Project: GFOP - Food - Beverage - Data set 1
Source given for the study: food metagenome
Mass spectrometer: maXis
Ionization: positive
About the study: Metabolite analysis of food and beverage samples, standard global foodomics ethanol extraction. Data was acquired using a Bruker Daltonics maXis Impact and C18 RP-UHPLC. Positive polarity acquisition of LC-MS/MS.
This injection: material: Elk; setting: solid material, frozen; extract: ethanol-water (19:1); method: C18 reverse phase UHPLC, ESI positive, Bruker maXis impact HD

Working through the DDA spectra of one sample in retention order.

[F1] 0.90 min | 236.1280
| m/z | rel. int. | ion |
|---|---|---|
| 91.0560 | 9 |  |
| 92.0618 | 4 |  |
| 103.0548 | 8 | C8H7+ |
| 104.0527 | 3 |  |
| 105.0721 | 4 |  |
| 107.0487 | 6 | C7H7O+ |
| 110.0736 | 5 |  |
| 118.0641 | 15 |  |
| 119.0731 | 100 | C8H9N+• |
| 120.0813 | 60 | C8H10N+ |
| 121.0841 | 5 |  |
| 130.0665 | 4 | C9H8N+ |
| 143.0744 | 3 |  |
| 145.0964 | 3 |  |
| 157.0897 | 10 |  |
| 166.0851 | 6 |  |
| 172.1113 | 14 |  |
| 190.1226 | 47 | C12H16NO+ |
| 191.1283 | 4 |  |
Call: C13H18NO3+; most likely C13H17NO3 as [M+H]+. No structure assigned. Likely class: Carboxylic acids and derivatives. Estimated probability 0.91.
Ranked candidates for C13H17NO3 [M+H]+: CC(=O)C(C)NC(Cc1ccccc1)C(=O)O (in silico) 0.19; none of these 0.81

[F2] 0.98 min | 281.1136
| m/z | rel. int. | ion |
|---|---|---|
| 88.0386 | 5 | C3H6NO2+ |
| 91.0547 | 7 | C7H7+ |
| 103.0556 | 10 |  |
| 110.0718 | 9 |  |
| 120.0814 | 100 | C8H10N+ |
| 121.0846 | 11 |  |
| 130.0656 | 7 | C9H8N+ |
| 131.0501 | 11 | C9H7O+ |
| 166.0865 | 15 | C9H12NO2+ |
| 175.0862 | 9 | C10H11N2O+ |
| 182.0611 | 6 | C12H8NO+ |
| 200.0715 | 14 | C12H10NO2+ |
| 235.1082 | 5 | C12H15N2O3+ |
Call: [M+H]+ of C13H16N2O5. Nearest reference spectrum Asp-Phe, O=C(O)CC(N)C(=O)NC(Cc1ccccc1)C(=O)O; the fit is partial, so an isomer is as likely. Class: Organic acids and derivatives > Carboxylic acids and derivatives.

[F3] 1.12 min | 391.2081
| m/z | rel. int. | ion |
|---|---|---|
| 116.0716 | 6 | C5H10NO2+ |
| 128.1069 | 5 | C7H14NO+ |
| 150.0921 | 10 | C9H12NO+ |
| 164.1076 | 9 | C10H14NO+ |
| 180.1014 | 3 |  |
| 182.1174 | 5 | C10H16NO2+ |
| 194.1191 | 5 |  |
| 198.1126 | 7 | C10H16NO3+ |
| 212.1283 | 18 | C11H18NO3+ |
| 216.1237 | 20 | C10H18NO4+ |
| 229.1550 | 4 | C11H21N2O3+ |
| 230.1386 | 100 | C11H20NO4+ |
| 231.1421 | 11 |  |
| 242.1009 | 3 |  |
| 248.1501 | 7 | C11H22NO5+ |
| 307.1654 | 25 | C16H23N2O4+ |
| 308.1709 | 5 |  |
| 309.1816 | 16 | C16H25N2O4+ |
| 339.1908 | 3 |  |
| 355.1873 | 23 | C17H27N2O6+ |
| 356.1895 | 4 |  |
| 357.2030 | 6 |  |
| 373.1984 | 5 | C17H29N2O7+ |
Call: C17H31N2O8+; most likely C17H30N2O8 as [M+H]+. No structure assigned. Likely class: Carboxylic acids and derivatives. Estimated probability 0.92.
Ranked candidates for C17H30N2O8 [M+H]+: CC(C)CC(NCC(=O)C(O)C(O)C(O)CO)C(=O)N1CCCC1C(=O)O (in silico) 0.17; CCC(C)C(NCC(=O)C(O)C(O)C(O)CO)C(=O)N1CCCC1C(=O)O (in silico) 0.03; none of these 0.80

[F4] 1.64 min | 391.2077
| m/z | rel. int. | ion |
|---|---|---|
| 98.0979 | 3 |  |
| 116.0709 | 11 | C5H10NO2+ |
| 128.1065 | 6 | C7H14NO+ |
| 150.0920 | 4 | C9H12NO+ |
| 164.1077 | 11 | C10H14NO+ |
| 170.1192 | 3 |  |
| 194.1190 | 5 | C11H16NO2+ |
| 198.1122 | 4 |  |
| 212.1275 | 20 |  |
| 216.1224 | 8 |  |
| 229.1547 | 4 |  |
| 230.1391 | 100 | C11H20NO4+ |
| 231.1430 | 13 |  |
| 242.1042 | 4 |  |
| 248.1502 | 7 | C11H22NO5+ |
| 307.1659 | 28 | C16H23N2O4+ |
| 308.1686 | 5 |  |
| 309.1832 | 5 |  |
| 355.1880 | 26 | C17H27N2O6+ |
| 356.1891 | 7 |  |
| 373.1973 | 6 | C17H29N2O7+ |
Call: C17H31N2O8+; most likely C17H30N2O8 as [M+H]+. No structure assigned. Likely class: Carboxylic acids and derivatives. Estimated probability 0.94.
Ranked candidates for C17H30N2O8 [M+H]+: CC(C)CC(NCC(=O)C(O)C(O)C(O)CO)C(=O)N1CCCC1C(=O)O (in silico) 0.17; CCC(C)C(NCC(=O)C(O)C(O)C(O)CO)C(=O)N1CCCC1C(=O)O (in silico) 0.03; none of these 0.80

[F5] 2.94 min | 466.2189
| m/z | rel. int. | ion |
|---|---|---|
| 114.0907 | 5 | C6H12NO+ |
| 120.0820 | 4 |  |
| 130.0638 | 10 |  |
| 150.0921 | 44 | C9H12NO+ |
| 151.0947 | 7 |  |
| 154.0878 | 6 |  |
| 156.0794 | 9 |  |
| 156.1017 | 5 | C8H14NO2+ |
| 180.1036 | 12 |  |
| 182.1176 | 19 | C10H16NO2+ |
| 188.0687 | 33 |  |
| 189.0745 | 8 |  |
| 198.1128 | 25 | C10H16NO3+ |
| 199.1149 | 4 |  |
| 205.0979 | 16 | C11H13N2O2+ |
| 206.1039 | 5 |  |
| 210.0902 | 7 |  |
| 216.1231 | 100 | C10H18NO4+ |
| 217.1290 | 13 |  |
| 225.1226 | 7 |  |
| 230.1374 | 4 |  |
| 234.1369 | 5 |  |
| 283.1100 | 7 |  |
| 304.1710 | 4 | C21H22NO+ |
| 313.1154 | 3 |  |
| 314.1554 | 4 |  |
| 331.1291 | 12 | C17H19N2O5+ |
| 332.0809 | 4 |  |
| 382.1769 | 63 | C21H24N3O4+ |
| 383.1802 | 19 |  |
| 384.1859 | 6 |  |
| 394.1738 | 7 |  |
| 412.1892 | 17 | C22H26N3O5+ |
| 430.1955 | 36 |  |
| 431.2019 | 9 |  |
| 448.2045 | 5 |  |
Call: C22H32N3O8+; most likely C22H31N3O8 as [M+H]+. No structure assigned. Likely class: Carboxylic acids and derivatives. Estimated probability 0.97.
Ranked candidates for C22H31N3O8 [M+H]+: CC(C)C(NCC(=O)C(O)C(O)C(O)CO)C(=O)NC(Cc1c[nH]c2ccccc12)C(=O)O (in silico) 0.12; CC(C)C(NCC1(O)OC(CO)C(O)C1O)C(=O)NC(Cc1c[nH]c2ccccc12)C(=O)O (in silico) 0.07; none of these 0.81

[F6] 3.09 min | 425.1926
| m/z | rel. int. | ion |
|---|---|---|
| 70.0674 | 3 |  |
| 114.0579 | 3 |  |
| 116.0711 | 10 | C5H10NO2+ |
| 120.0817 | 17 | C8H10N+ |
| 130.0651 | 4 |  |
| 132.0800 | 6 |  |
| 144.0796 | 4 |  |
| 146.0970 | 4 |  |
| 162.0909 | 4 |  |
| 171.0814 | 5 | C12H11O+ |
| 198.0907 | 12 |  |
| 199.0976 | 4 |  |
| 200.1051 | 3 |  |
| 202.0860 | 4 |  |
| 228.1018 | 9 | C14H14NO2+ |
| 242.1012 | 5 |  |
| 244.0978 | 5 | C14H14NO3+ |
| 246.1107 | 17 |  |
| 247.1189 | 7 | C11H19O6+ |
| 263.1409 | 12 |  |
| 264.1230 | 100 | C14H18NO4+ |
| 265.1250 | 14 |  |
| 282.1323 | 3 |  |
| 289.1552 | 6 | C16H21N2O3+ |
| 341.1498 | 53 | C19H21N2O4+ |
| 342.1495 | 10 |  |
| 343.1584 | 3 |  |
| 371.1628 | 5 |  |
| 389.1704 | 46 | C20H25N2O6+ |
| 390.1735 | 10 |  |
| 407.1824 | 8 | C20H27N2O7+ |
| 425.1902 | 3 | C20H29N2O8+ precursor |
Call: C20H29N2O8+; most likely C20H28N2O8 as [M+H]+. No structure assigned. Likely class: Carboxylic acids and derivatives. Estimated probability 0.99.
Ranked candidates for C20H28N2O8 [M+H]+: O=C(CNC(Cc1ccccc1)C(=O)N1CCCC1C(=O)O)C(O)C(O)C(O)CO (in silico) 0.19; O=C(O)C1CCCN1C(=O)C(Cc1ccccc1)NCC1(O)OC(CO)C(O)C1O (in silico) 0.04; none of these 0.77

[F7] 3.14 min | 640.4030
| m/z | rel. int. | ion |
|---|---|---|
| 70.0668 | 3 |  |
| 84.0816 | 5 | C5H10N+ |
| 129.1005 | 8 |  |
| 157.0990 | 6 |  |
| 169.1341 | 10 | C9H17N2O+ |
| 185.0916 | 9 | C8H13N2O3+ |
| 187.1050 | 4 |  |
| 197.1298 | 10 | C10H17N2O2+ |
| 208.1403 | 2 | C6H18N5O3+ |
| 209.1283 | 6 | C11H17N2O2+ |
| 226.1547 | 7 | C11H20N3O2+ |
| 229.1552 | 34 | C11H21N2O3+ |
| 230.1617 | 7 | C9H20N5O2+ |
| 266.1514 | 3 | C13H20N3O3+ |
| 284.1590 | 24 |  |
| 290.1867 | 6 | C16H24N3O2+ |
| 297.2324 | 3 | C20H29N2+ |
| 298.1761 | 3 | C14H24N3O4+ |
| 307.2134 | 17 |  |
| 308.1982 | 4 | C16H26N3O3+ |
| 313.1825 | 5 | C23H23N+• |
| 316.1870 | 30 | C14H26N3O5+ |
| 317.1945 | 4 | C12H25N6O4+ |
| 325.2228 | 27 | C15H33O7+ |
| 326.1653 | 3 | C22H20N3+ |
| 326.2248 | 3 |  |
| 394.2472 | 13 |  |
| 395.2437 | 4 | C22H35O6+ |
| 412.2558 | 45 | C19H34N5O5+ |
| 413.2619 | 9 |  |
| 414.2673 | 3 |  |
| 512.3083 | 9 | C24H42N5O7+ |
| 513.3069 | 7 | C28H41N4O5+ |
| 622.3926 | 10 | C30H52N7O7+ |
| 623.3979 | 5 |  |
| 640.4041 | 100 | C30H54N7O8+ precursor |
Call: C30H54N7O8+; most likely C30H53N7O8 as [M+H]+. No structure assigned. Likely class: Polypeptides. Estimated probability 0.95.

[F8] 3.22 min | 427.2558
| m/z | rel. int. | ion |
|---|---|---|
| 70.0669 | 15 |  |
| 74.0616 | 5 |  |
| 86.0979 | 20 |  |
| 110.0721 | 5 | C5H8N3+ |
| 116.0710 | 23 | C5H10NO2+ |
| 120.0817 | 4 | C8H10N+ |
| 127.0870 | 5 | C6H11N2O+ |
| 129.1032 | 3 |  |
| 150.0925 | 4 |  |
| 153.1022 | 11 | C8H13N2O+ |
| 155.0811 | 10 | C7H11N2O2+ |
| 171.1131 | 100 | C8H15N2O2+ |
| 172.1174 | 9 |  |
| 181.0958 | 5 |  |
| 183.1492 | 52 | C10H19N2O+ |
| 184.1507 | 6 |  |
| 186.1147 | 4 |  |
| 198.1120 | 3 |  |
| 199.1083 | 88 | C9H15N2O3+ |
| 200.1094 | 8 |  |
| 211.1434 | 24 |  |
| 212.1472 | 3 |  |
| 217.1178 | 4 |  |
| 229.1546 | 13 | C11H21N2O3+ |
| 294.1807 | 4 |  |
| 312.1908 | 21 |  |
| 313.1945 | 6 |  |
| 326.2104 | 3 |  |
| 427.2577 | 9 | C20H35N4O6+ precursor |
Call: C20H35N4O6+; most likely C20H34N4O6 as [M+H]+. No structure assigned. Likely class: Polypeptides. Estimated probability 0.99.
Ranked candidates for C20H34N4O6 [M+H]+: CCC(C)C(NC(=O)C1CCCN1C(=O)C(N)C(C)O)C(=O)N1CCCC1C(=O)O (in silico) 0.07; CC(C)CC(NC(=O)C1CCCN1C(=O)C(N)C(C)O)C(=O)N1CCCC1C(=O)O (in silico) 0.06; none of these 0.87

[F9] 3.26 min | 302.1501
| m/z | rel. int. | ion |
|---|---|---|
| 114.0554 | 8 |  |
| 116.0707 | 6 |  |
| 125.0706 | 3 |  |
| 130.0656 | 15 |  |
| 132.0815 | 38 | C9H10N+ |
| 133.0852 | 4 |  |
| 142.0647 | 10 |  |
| 142.1234 | 4 |  |
| 144.0805 | 12 | C10H10N+ |
| 159.0920 | 100 | C10H11N2+ |
| 160.0924 | 8 |  |
| 170.0604 | 16 | C11H8NO+ |
| 285.1251 | 4 | C16H17N2O3+ |
Call: Level 3: C16H19N3O3 | [M+H]+ | trp-pro or isomer | NC(Cc1c[nH]c2ccccc12)C(=O)N1CCCC1C(=O)O. Compound class: Organic acids and derivatives / Carboxylic acids and derivatives.

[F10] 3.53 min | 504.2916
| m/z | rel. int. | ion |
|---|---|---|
| 164.1079 | 12 | C10H14NO+ |
| 194.1174 | 10 | C11H16NO2+ |
| 196.1293 | 3 |  |
| 212.1274 | 21 |  |
| 213.1302 | 4 |  |
| 229.1544 | 29 | C11H21N2O3+ |
| 230.1389 | 100 | C11H20NO4+ |
| 231.1417 | 13 |  |
| 248.1496 | 17 | C11H22NO5+ |
| 261.1595 | 9 | C15H21N2O2+ |
| 291.1719 | 5 |  |
| 297.1816 | 4 |  |
| 309.1811 | 12 | C16H25N2O4+ |
| 327.1929 | 3 |  |
| 337.1754 | 4 |  |
| 355.1874 | 10 | C17H27N2O6+ |
| 420.2475 | 26 |  |
| 421.2513 | 9 |  |
| 450.2596 | 9 | C23H36N3O6+ |
| 468.2696 | 34 |  |
| 469.2715 | 10 |  |
| 486.2798 | 6 |  |
| 504.2884 | 4 | C23H42N3O9+ precursor |
Call: C23H42N3O9+; most likely C23H41N3O9 as [M+H]+. No structure assigned. Likely class: Carboxylic acids and derivatives. Estimated probability 0.96.

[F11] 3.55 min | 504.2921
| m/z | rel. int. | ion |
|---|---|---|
| 84.0825 | 4 |  |
| 116.0708 | 3 |  |
| 127.0396 | 4 | C6H7O3+ |
| 129.1044 | 6 |  |
| 164.1064 | 15 |  |
| 194.1191 | 11 |  |
| 212.1283 | 25 | C11H18NO3+ |
| 213.1290 | 4 |  |
| 229.1544 | 27 | C11H21N2O3+ |
| 230.1392 | 100 | C11H20NO4+ |
| 231.1428 | 9 |  |
| 248.1493 | 14 | C11H22NO5+ |
| 261.1570 | 7 |  |
| 291.1698 | 5 |  |
| 309.1800 | 15 |  |
| 355.1903 | 8 | C22H27O4+ |
| 356.1933 | 3 |  |
| 420.2496 | 35 | C22H34N3O5+ |
| 421.2538 | 8 |  |
| 450.2619 | 11 | C23H36N3O6+ |
| 468.2699 | 32 | C23H38N3O7+ |
| 469.2750 | 10 |  |
| 486.2846 | 7 |  |
| 504.2910 | 5 | C23H42N3O9+ precursor |
Call: C23H42N3O9+; most likely C23H41N3O9 as [M+H]+. No structure assigned. Likely class: Carboxylic acids and derivatives. Estimated probability 0.96.

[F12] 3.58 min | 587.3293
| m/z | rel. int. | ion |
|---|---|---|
| 116.0715 | 13 | C5H10NO2+ |
| 136.0737 | 11 |  |
| 169.1333 | 21 |  |
| 194.1172 | 8 |  |
| 197.1290 | 33 | C10H17N2O2+ |
| 211.1438 | 11 |  |
| 212.1267 | 20 |  |
| 215.1375 | 9 |  |
| 230.1385 | 95 |  |
| 231.1439 | 12 |  |
| 248.1521 | 25 |  |
| 261.1589 | 24 |  |
| 289.1555 | 16 |  |
| 291.1686 | 17 |  |
| 309.1817 | 52 | C16H25N2O4+ |
| 310.1840 | 12 |  |
| 312.1926 | 20 | C15H26N3O4+ |
| 319.1635 | 17 |  |
| 327.1906 | 13 |  |
| 337.1778 | 23 |  |
| 355.1876 | 11 |  |
| 360.2300 | 8 |  |
| 388.2227 | 22 |  |
| 418.2362 | 15 |  |
| 425.2787 | 10 |  |
| 436.2434 | 23 |  |
| 454.2547 | 11 |  |
| 503.2867 | 69 |  |
| 504.2912 | 24 |  |
| 533.2952 | 46 |  |
| 534.2993 | 17 |  |
| 551.3078 | 100 | C26H38F3N8O2+ |
| 552.3087 | 27 |  |
| 569.3184 | 28 | C26H40F3N8O3+ |
| 570.3146 | 9 |  |
| 587.3311 | 21 | C26H42F3N8O4+ precursor |
Call: Formula only (level 4): C26H41F3N8O4, [M+H]+.

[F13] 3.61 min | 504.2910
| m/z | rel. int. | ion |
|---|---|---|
| 70.0673 | 11 |  |
| 129.1009 | 10 |  |
| 136.0753 | 20 | C8H10NO+ |
| 152.0722 | 5 |  |
| 156.0665 | 4 | C7H10NO3+ |
| 164.1084 | 11 |  |
| 183.1488 | 5 | C10H19N2O+ |
| 185.0925 | 15 | C8H13N2O3+ |
| 194.1205 | 9 |  |
| 209.1306 | 5 |  |
| 212.1283 | 24 | C11H18NO3+ |
| 213.0848 | 13 |  |
| 229.1556 | 33 | C11H21N2O3+ |
| 230.0956 | 4 |  |
| 230.1391 | 100 | C11H20NO4+ |
| 231.0986 | 8 | C9H15N2O5+ |
| 231.1426 | 14 |  |
| 233.1273 | 9 |  |
| 247.1285 | 8 | C10H19N2O5+ |
| 248.1507 | 14 | C11H22NO5+ |
| 249.1515 | 5 |  |
| 261.1238 | 6 | C14H17N2O3+ |
| 261.1618 | 15 |  |
| 291.1713 | 6 |  |
| 309.1830 | 17 |  |
| 344.1824 | 24 | C15H26N3O6+ |
| 355.1865 | 9 | C17H27N2O6+ |
| 376.1524 | 6 |  |
| 420.2494 | 39 | C22H34N3O5+ |
| 421.2529 | 11 |  |
| 422.2577 | 5 |  |
| 450.2619 | 12 | C23H36N3O6+ |
| 451.2621 | 5 |  |
| 468.2688 | 43 |  |
| 469.2769 | 8 |  |
| 486.2805 | 7 | C23H40N3O8+ |
Call: C23H42N3O9+; most likely C23H41N3O9 as [M+H]+. No structure assigned. Likely class: Carboxylic acids and derivatives. Estimated probability 0.93.

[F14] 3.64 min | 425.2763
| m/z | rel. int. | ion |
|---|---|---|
| 70.0676 | 15 |  |
| 86.0972 | 12 | C5H12N+ |
| 98.0625 | 4 |  |
| 110.0710 | 4 | C5H8N3+ |
| 116.0703 | 21 | C5H10NO2+ |
| 117.0741 | 3 |  |
| 120.0812 | 6 | C8H10N+ |
| 126.0543 | 10 |  |
| 129.1036 | 9 |  |
| 169.1340 | 89 | C9H17N2O+ |
| 170.1373 | 13 |  |
| 183.1495 | 74 | C10H19N2O+ |
| 184.1546 | 9 |  |
| 197.1285 | 57 | C10H17N2O2+ |
| 198.1314 | 6 |  |
| 211.1439 | 100 | C11H19N2O2+ |
| 212.1472 | 14 |  |
| 215.1390 | 16 | C10H19N2O3+ |
| 310.2130 | 26 | C16H28N3O3+ |
| 311.2165 | 6 |  |
| 312.1906 | 15 |  |
| 313.1954 | 3 |  |
| 425.2780 | 13 | C21H37N4O5+ precursor |
Call: C21H37N4O5+; most likely C21H36N4O5 as [M+H]+. No structure assigned. Estimated probability 1.00.
Ranked candidates for C21H36N4O5 [M+H]+: CC(C)CC(N)C(=O)N1CCCC1C(=O)NC(C(=O)N1CCCC1C(=O)O)C(C)C (in silico) 0.14; CCC(C)C(N)C(=O)N1CCCC1C(=O)NC(C(=O)N1CCCC1C(=O)O)C(C)C (in silico) 0.04; none of these 0.82

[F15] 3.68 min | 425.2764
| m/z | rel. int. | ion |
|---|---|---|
| 70.0671 | 19 |  |
| 84.0832 | 4 |  |
| 86.0978 | 12 |  |
| 98.0605 | 5 | C5H8NO+ |
| 116.0713 | 29 | C5H10NO2+ |
| 126.0545 | 9 | C6H8NO2+ |
| 129.1027 | 17 | C6H13N2O+ |
| 169.1337 | 80 | C9H17N2O+ |
| 170.1365 | 9 |  |
| 175.1191 | 5 | C6H15N4O2+ |
| 183.1499 | 71 | C10H19N2O+ |
| 184.1533 | 8 |  |
| 197.1288 | 47 | C10H17N2O2+ |
| 198.1312 | 6 |  |
| 211.1443 | 100 | C11H19N2O2+ |
| 212.1476 | 11 |  |
| 215.1387 | 13 | C10H19N2O3+ |
| 226.1188 | 4 | C10H16N3O3+ |
| 310.2129 | 16 | C16H28N3O3+ |
| 311.2144 | 3 |  |
| 312.1920 | 12 | C15H26N3O4+ |
| 360.2364 | 3 |  |
| 425.2758 | 8 | C21H37N4O5+ precursor |
Call: C21H37N4O5+; most likely C21H36N4O5 as [M+H]+. No structure assigned. Estimated probability 0.95.
Ranked candidates for C21H36N4O5 [M+H]+: CC(C)CC(N)C(=O)N1CCCC1C(=O)NC(C(=O)N1CCCC1C(=O)O)C(C)C (in silico) 0.11; CCC(C)C(N)C(=O)N1CCCC1C(=O)NC(C(=O)N1CCCC1C(=O)O)C(C)C (in silico) 0.03; none of these 0.86

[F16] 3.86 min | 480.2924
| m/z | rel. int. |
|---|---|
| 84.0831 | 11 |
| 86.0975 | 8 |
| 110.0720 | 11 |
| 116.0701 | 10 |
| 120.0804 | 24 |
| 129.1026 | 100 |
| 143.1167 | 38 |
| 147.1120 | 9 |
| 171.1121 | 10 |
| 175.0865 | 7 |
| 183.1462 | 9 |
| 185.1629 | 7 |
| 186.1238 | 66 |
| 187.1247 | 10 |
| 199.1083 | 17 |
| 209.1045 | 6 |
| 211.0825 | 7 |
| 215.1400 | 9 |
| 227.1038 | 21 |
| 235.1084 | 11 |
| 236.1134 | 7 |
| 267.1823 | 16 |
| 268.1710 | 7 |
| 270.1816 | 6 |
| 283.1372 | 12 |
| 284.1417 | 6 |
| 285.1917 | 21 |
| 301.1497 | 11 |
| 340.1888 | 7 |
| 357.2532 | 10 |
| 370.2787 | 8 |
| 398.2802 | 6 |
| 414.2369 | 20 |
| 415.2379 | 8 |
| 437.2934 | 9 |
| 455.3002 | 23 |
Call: Not annotated.

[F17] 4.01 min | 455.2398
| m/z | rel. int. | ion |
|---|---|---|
| 86.0984 | 4 |  |
| 110.0719 | 9 |  |
| 114.0903 | 5 |  |
| 120.0812 | 17 | C8H10N+ |
| 126.0529 | 7 |  |
| 127.0434 | 5 |  |
| 129.1021 | 14 | C6H13N2O+ |
| 150.0925 | 52 | C9H12NO+ |
| 151.0931 | 7 |  |
| 154.0847 | 6 |  |
| 180.1011 | 16 |  |
| 182.1193 | 17 |  |
| 194.1183 | 29 | C11H16NO2+ |
| 198.1135 | 32 | C10H16NO3+ |
| 199.1028 | 5 |  |
| 216.1238 | 100 | C10H18NO4+ |
| 217.1257 | 11 |  |
| 219.1530 | 5 |  |
| 228.1025 | 5 | C14H14NO2+ |
| 234.1344 | 4 | C10H20NO5+ |
| 272.1283 | 15 |  |
| 273.1257 | 5 |  |
| 293.1842 | 5 |  |
| 297.1552 | 5 | C12H25O8+ |
| 320.1470 | 19 |  |
| 335.1970 | 4 | C18H27N2O4+ |
| 345.1785 | 5 |  |
| 371.1957 | 57 | C18H29NO7+• |
| 372.1983 | 19 |  |
| 401.2072 | 10 | C22H29N2O5+ |
| 419.2171 | 24 |  |
| 420.2274 | 6 |  |
| 437.2322 | 5 |  |
Call: C22H35N2O8+; most likely C22H34N2O8 as [M+H]+. No structure assigned. Estimated probability 0.95.

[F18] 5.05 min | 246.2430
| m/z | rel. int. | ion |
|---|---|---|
| 88.0775 | 10 |  |
| 102.0859 | 3 |  |
| 106.0872 | 6 |  |
| 120.0818 | 2 |  |
| 202.2165 | 4 | C12H28NO+ |
| 228.2328 | 17 | C14H30NO+ |
| 229.2359 | 4 |  |
| 246.2428 | 100 | C14H32NO2+ precursor |
Call: Ion formula C14H32NO2+; adduct and structure open. Estimated probability 1.00.
